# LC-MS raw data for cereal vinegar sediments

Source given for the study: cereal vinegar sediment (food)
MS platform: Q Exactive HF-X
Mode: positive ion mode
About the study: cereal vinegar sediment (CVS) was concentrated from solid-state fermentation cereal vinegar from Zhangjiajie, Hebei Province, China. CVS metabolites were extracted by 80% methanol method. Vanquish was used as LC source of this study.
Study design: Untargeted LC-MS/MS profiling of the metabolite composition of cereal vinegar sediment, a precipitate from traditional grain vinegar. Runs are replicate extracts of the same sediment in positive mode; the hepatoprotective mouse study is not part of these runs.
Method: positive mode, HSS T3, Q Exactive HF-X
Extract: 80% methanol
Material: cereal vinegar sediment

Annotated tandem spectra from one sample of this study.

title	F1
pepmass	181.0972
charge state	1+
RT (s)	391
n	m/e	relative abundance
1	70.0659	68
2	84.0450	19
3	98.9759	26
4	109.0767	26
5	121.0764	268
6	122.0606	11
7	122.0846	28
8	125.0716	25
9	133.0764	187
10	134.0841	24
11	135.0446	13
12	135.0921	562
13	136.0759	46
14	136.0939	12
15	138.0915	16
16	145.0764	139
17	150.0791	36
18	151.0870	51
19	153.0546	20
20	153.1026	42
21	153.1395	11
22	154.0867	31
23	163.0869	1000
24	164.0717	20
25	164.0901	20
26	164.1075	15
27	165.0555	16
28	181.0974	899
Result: The ion is C9H13N2O2+. Confidence 0.99.
Peak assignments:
  181.0974 C9H13N2O2+ (precursor)
  163.0869 C9H11N2O+ (H2O lost)
  153.1026 C8H13N2O+ (CO lost)
  151.0870 C8H11N2O+ (CH2O lost)
  145.0764 C9H9N2+ (2 H2O lost)
  136.0759 C8H10NO+ (CH3NO lost)
  135.0921 C8H11N2+ (CH2O2 lost)
  133.0764 C8H9N2+ (CH4O2 lost)
  121.0764 C7H9N2+ (C2H4O2 lost)
  70.0659 C4H8N+ (C5H5NO2 lost)

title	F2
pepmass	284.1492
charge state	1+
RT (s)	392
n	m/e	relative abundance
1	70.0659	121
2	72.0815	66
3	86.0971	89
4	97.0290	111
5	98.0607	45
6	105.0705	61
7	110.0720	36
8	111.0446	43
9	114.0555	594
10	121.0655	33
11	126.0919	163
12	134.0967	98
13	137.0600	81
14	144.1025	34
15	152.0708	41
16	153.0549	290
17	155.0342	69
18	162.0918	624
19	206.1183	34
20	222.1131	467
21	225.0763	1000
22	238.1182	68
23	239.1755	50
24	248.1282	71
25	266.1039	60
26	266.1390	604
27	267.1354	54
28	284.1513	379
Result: The ion is C14H22NO5+. Confidence 0.99.
Peak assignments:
  284.1513 C14H22NO5+ (precursor)
  266.1390 C14H20NO4+ (H2O lost)
  225.0763 C11H13O5+ (C3H9N lost)
  222.1131 C12H16NO3+ (C2H6O2 lost)
  162.0918 C10H12NO+ (C4H10O4 lost)
  155.0342 C7H7O4+ (C7H15NO lost)
  153.0549 C8H9O3+ (C6H13NO2 lost)
  152.0708 C8H10NO2+ (C6H12O3 lost)
  137.0600 C8H9O2+ (C6H13NO3 lost)
  134.0967 C9H12N+ (C5H10O5 lost)
  126.0919 C7H12NO+ (C7H10O4 lost)
  114.0555 C5H8NO2+ (C9H14O3 lost)
  111.0446 C6H7O2+ (C8H15NO3 lost)
  105.0705 C8H9+ (C6H13NO5 lost)
  98.0607 C5H8NO+ (C9H14O4 lost)
  97.0290 C5H5O2+ (C9H17NO3 lost)
  86.0971 C5H12N+ (C9H10O5 lost)
  72.0815 C4H10N+
  70.0659 C4H8N+

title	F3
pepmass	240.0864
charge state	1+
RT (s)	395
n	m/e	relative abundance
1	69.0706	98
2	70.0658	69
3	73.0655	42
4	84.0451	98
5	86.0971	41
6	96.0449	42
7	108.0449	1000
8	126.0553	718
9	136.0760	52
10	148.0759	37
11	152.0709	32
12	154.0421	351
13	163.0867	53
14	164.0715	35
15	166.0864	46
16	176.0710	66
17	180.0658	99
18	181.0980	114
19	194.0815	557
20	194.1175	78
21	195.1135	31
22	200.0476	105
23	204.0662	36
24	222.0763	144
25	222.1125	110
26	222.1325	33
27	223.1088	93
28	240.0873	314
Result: Ion C11H14NO5+, likely [M+H]+ of C11H13NO5; structure open. Confidence 0.83.
Peak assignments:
  240.0873 C11H14NO5+ (precursor)
  222.0763 C11H12NO4+ (H2O lost)
  194.0815 C10H12NO3+ (CH2O2 lost)
  180.0658 C9H10NO3+ (C2H4O2 lost)
  176.0710 C10H10NO2+ (CH2O2 + H2O lost)
  166.0864 C9H12NO2+ (C2H2O3 lost)
  136.0760 C8H10NO+ (C3H4O4 lost)
  126.0553 C6H8NO2+ (C5H6O3 lost)
  108.0449 C6H6NO+ (C5H8O4 lost)
  96.0449 C5H6NO+ (C6H8O4 lost)
  84.0451 C4H6NO+ (C7H8O4 lost)
  73.0655 C4H9O+ (C7H5NO4 lost)
  70.0658 C4H8N+ (C7H6O5 lost)
  69.0706 C5H9+ (C6H5NO5 lost)
